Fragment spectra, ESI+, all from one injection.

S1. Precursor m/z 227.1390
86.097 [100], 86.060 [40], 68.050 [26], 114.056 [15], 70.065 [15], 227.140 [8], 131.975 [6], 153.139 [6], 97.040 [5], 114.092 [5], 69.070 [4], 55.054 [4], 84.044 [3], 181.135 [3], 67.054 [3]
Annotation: Formula C11H18N2O3, ion [M+H]+. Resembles cyclo(L-Leu-L-4-Hyp) (CC(C)CC1NC(=O)C2CC(O)CN2C1=O) but not peak for peak; possibly an isomer. Compound class: Carboxylic acids and derivatives. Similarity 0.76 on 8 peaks. Retention time: 3.4 min.
Peak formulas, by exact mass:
  227.140 C11H19N2O3+ (precursor)
  153.139 C9H17N2+ loss of C2H2O3
  114.092 C6H12NO+ loss of C5H7NO2
  114.056 C5H8NO2+ loss of C6H11NO
  86.097 C5H12N+ loss of C6H7NO3
  86.060 C4H8NO+ loss of C7H11NO2
  68.050 C4H6N+ loss of C7H13NO3

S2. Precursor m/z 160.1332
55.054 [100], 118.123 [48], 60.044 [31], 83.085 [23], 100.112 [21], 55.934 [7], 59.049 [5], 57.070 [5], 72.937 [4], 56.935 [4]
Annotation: Ion formula C8H18NO2+; adduct and structure open. (p = 1.00). Retention time: 3.5 min.
Peak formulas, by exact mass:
  118.123 C6H16NO+ loss of C2H2O
  100.112 C6H14N+ loss of C2H4O2
  83.085 C6H11+ loss of C2H7NO2
  60.044 C2H6NO+ loss of C6H12O
  59.049 C3H7O+ loss of C5H11NO
  57.070 C4H9+ loss of C4H9NO2
  55.054 C4H7+ loss of C4H11NO2

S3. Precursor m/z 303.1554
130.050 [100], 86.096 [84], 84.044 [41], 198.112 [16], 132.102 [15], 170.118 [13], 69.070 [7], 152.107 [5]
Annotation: Ion C13H23N2O6+, likely [M+H]+ of C13H22N2O6; structure open. Class: Carboxylic acids and derivatives. (p = 1.00). Retention time: 3.5 min.
Possible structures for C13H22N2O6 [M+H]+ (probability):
  0.19 CC(=O)NC(CCC(=O)NC(CC(C)C)C(=O)O)C(=O)O (in silico)
  0.81 something else
Peak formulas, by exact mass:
  198.112 C10H16NO3+ loss of C3H7NO3
  170.118 C9H16NO2+ loss of C4H7NO4
  152.107 C9H14NO+ loss of C4H9NO5
  132.102 C6H14NO2+ loss of C7H9NO4
  130.050 C5H8NO3+ loss of C8H15NO3
  86.096 C5H12N+
  84.044 C4H6NO+
  69.070 C5H9+

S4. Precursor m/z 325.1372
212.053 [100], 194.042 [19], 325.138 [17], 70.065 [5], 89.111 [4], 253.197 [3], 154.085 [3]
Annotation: Ion C13H22N2NaO6+, likely [M+Na]+ of C13H22N2O6; structure open. Class: Carboxylic acids and derivatives. (p = 0.99). Retention time: 3.5 min.
Peak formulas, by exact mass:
  325.138 C13H22N2NaO6+ (precursor)
  212.053 C7H11NNaO5+ loss of C6H11NO
  194.042 C7H9NNaO4+ loss of C6H13NO2
  70.065 C4H8N+

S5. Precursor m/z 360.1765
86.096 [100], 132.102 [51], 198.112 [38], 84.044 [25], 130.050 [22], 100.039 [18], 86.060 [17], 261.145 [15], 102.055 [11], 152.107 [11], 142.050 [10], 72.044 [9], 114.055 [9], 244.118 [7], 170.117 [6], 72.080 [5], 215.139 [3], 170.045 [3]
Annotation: Ion C15H26N3O7+, likely [M+H]+ of C15H25N3O7; structure open. Class: Carboxylic acids and derivatives. (p = 0.97). Retention time: 3.5 min.
Possible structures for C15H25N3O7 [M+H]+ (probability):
  0.12 CC(=O)NCC(=O)NC(CCC(=O)NC(CC(C)C)C(=O)O)C(=O)O (in silico)
  0.88 something else
Peak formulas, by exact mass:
  261.145 C11H21N2O5+ loss of C4H5NO2
  244.118 C11H18NO5+ loss of C4H8N2O2
  198.112 C10H16NO3+ loss of C5H10N2O4
  170.117 C9H16NO2+ loss of C6H10N2O5
  152.107 C9H14NO+
  142.050 C6H8NO3+
  132.102 C6H14NO2+
  130.050 C5H8NO3+
  114.055 C5H8NO2+
  102.055 C4H8NO2+
  100.039 C4H6NO2+
  86.096 C5H12N+
  86.060 C4H8NO+
  84.044 C4H6NO+
  72.080 C4H10N+
  72.044 C3H6NO+

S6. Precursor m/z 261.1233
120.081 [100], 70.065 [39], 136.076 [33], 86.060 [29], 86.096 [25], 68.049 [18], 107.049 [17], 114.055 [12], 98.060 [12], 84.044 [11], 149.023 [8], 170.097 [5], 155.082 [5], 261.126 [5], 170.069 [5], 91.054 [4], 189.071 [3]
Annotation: Ion formula C14H17N2O3+; adduct and structure open. Class: Carboxylic acids and derivatives. (p = 1.00). Retention time: 3.5 min.
Peak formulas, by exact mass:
  261.126 C14H17N2O3+ (precursor)
  155.082 C7H11N2O2+ loss of C7H6O
  149.023 C8H5O3+ loss of C6H12N2
  136.076 C8H10NO+ loss of C6H7NO2
  120.081 C8H10N+ loss of C6H7NO3
  114.055 C5H8NO2+ loss of C9H9NO
  107.049 C7H7O+ loss of C7H10N2O2
  98.060 C5H8NO+ loss of C9H9NO2
  91.054 C7H7+ loss of C7H10N2O3
  86.096 C5H12N+ loss of C9H5NO3
  86.060 C4H8NO+ loss of C10H9NO2
  84.044 C4H6NO+ loss of C10H11NO2
  70.065 C4H8N+ loss of C10H9NO3
  68.049 C4H6N+ loss of C10H11NO3

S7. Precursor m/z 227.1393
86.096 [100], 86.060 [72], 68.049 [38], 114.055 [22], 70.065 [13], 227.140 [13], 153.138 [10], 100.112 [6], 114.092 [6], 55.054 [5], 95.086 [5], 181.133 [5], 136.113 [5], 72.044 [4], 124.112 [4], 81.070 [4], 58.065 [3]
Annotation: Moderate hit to cyclo(L-Leu-L-4-Hyp), CC(C)CC1NC(=O)C2CC(O)CN2C1=O; C11H18N2O3 as [M+H]+. The formula is firmer than the structure. Compound class: Organic acids and derivatives > Carboxylic acids and derivatives. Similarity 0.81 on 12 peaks. Retention time: 3.6 min.
Peak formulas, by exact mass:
  227.140 C11H19N2O3+ (precursor)
  181.133 C10H17N2O+ loss of CH2O2
  153.138 C9H17N2+ loss of C2H2O3
  136.113 C9H14N+ loss of C2H5NO3
  124.112 C8H14N+ loss of C3H5NO3
  114.092 C6H12NO+ loss of C5H7NO2
  114.055 C5H8NO2+ loss of C6H11NO
  86.096 C5H12N+ loss of C6H7NO3
  86.060 C4H8NO+ loss of C7H11NO2
  81.070 C6H9+ loss of C5H10N2O3
  72.044 C3H6NO+ loss of C8H13NO2
  70.065 C4H8N+ loss of C7H11NO3
  68.049 C4H6N+ loss of C7H13NO3
  58.065 C3H8N+ loss of C8H11NO3

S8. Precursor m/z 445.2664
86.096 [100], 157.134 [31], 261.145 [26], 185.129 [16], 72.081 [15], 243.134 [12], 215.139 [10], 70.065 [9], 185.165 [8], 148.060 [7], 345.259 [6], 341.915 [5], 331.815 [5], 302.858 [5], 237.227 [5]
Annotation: Ion C20H37N4O7+, likely [M+H]+ of C20H36N4O7; structure open. (p = 0.97). Retention time: 3.6 min.
Peak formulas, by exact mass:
  243.134 C11H19N2O4+
  215.139 C10H19N2O3+
  185.165 C10H21N2O+
  185.129 C9H17N2O2+
  157.134 C8H17N2O+
  148.060 C5H10NO4+
  86.096 C5H12N+
  72.081 C4H10N+
  70.065 C4H8N+

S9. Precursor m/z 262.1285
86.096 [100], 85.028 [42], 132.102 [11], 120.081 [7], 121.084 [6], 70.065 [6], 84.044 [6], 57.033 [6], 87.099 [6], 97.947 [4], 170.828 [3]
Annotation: Ion C11H20NO6+, likely [M+H]+ of C11H19NO6; structure open. Class: Carboxylic acids and derivatives. (p = 0.98). Retention time: 3.6 min.
Possible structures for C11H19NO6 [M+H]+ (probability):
  0.15 CC(C)CC(NC(=O)CCC(O)C(=O)O)C(=O)O (in silico)
  0.85 something else
Peak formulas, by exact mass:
  132.102 C6H14NO2+ loss of C5H6O4
  120.081 C8H10N+ loss of C3H10O6
  86.096 C5H12N+ loss of C6H8O6
  85.028 C4H5O2+ loss of C7H15NO4
  84.044 C4H6NO+ loss of C7H14O5
  70.065 C4H8N+ loss of C7H12O6
  57.033 C3H5O+

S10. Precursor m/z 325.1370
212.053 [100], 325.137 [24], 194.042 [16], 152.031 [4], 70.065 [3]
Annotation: Ion C13H22N2NaO6+, likely [M+Na]+ of C13H22N2O6; structure open. Class: Carboxylic acids and derivatives. (p = 0.99). Retention time: 3.6 min.
Peak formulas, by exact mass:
  325.137 C13H22N2NaO6+ (precursor)
  212.053 C7H11NNaO5+ loss of C6H11NO
  194.042 C7H9NNaO4+ loss of C6H13NO2
  152.031 C5H7NNaO3+ loss of C8H15NO3

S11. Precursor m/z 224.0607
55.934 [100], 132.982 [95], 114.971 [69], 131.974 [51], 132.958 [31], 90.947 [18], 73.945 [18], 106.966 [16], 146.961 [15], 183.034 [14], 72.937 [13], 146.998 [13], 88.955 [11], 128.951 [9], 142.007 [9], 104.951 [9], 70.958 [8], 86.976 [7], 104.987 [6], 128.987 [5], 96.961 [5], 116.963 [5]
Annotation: No confident match or formula. Retention time: 3.7 min.

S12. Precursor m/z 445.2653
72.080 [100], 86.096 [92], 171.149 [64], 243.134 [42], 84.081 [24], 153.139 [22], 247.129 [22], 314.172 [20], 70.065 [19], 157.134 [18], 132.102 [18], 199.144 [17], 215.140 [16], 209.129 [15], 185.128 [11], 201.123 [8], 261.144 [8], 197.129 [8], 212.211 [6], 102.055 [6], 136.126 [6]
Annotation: Ion C20H37N4O7+, likely [M+H]+ of C20H36N4O7; structure open. (p = 0.96). Retention time: 3.7 min.
Possible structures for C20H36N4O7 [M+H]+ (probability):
  0.09 CCC(C)C(NC(=O)C(CC(=O)O)NC(=O)C(NC(=O)C(N)C(C)C)C(C)C)C(=O)O (in silico)
  0.06 CCC(C)C(NC(=O)C(NC(=O)C(N)C(C)C)C(C)C)C(=O)NC(CC(=O)O)C(=O)O
  0.05 CC(C)CC(NC(=O)C(CC(=O)O)NC(=O)C(NC(=O)C(N)C(C)C)C(C)C)C(=O)O (in silico)
  0.80 something else
Peak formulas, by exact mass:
  261.144 C11H21N2O5+ loss of C9H16N2O2
  247.129 C10H19N2O5+ loss of C10H18N2O2
  243.134 C11H19N2O4+
  215.140 C10H19N2O3+
  209.129 C11H17N2O2+
  201.123 C9H17N2O3+
  199.144 C10H19N2O2+
  197.129 C10H17N2O2+
  185.128 C9H17N2O2+
  171.149 C9H19N2O+
  157.134 C8H17N2O+
  153.139 C9H17N2+
  132.102 C6H14NO2+
  102.055 C4H8NO2+
  86.096 C5H12N+
  84.081 C5H10N+
  72.080 C4H10N+
  70.065 C4H8N+

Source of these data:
Sample origin: Amycolatopsis japonicum
Acquired on: Orbitrap ID-X
Preparation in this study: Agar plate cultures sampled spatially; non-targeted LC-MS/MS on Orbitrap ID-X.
Setting: agar plate
Genotype: EDDS gene deletion mutant
Data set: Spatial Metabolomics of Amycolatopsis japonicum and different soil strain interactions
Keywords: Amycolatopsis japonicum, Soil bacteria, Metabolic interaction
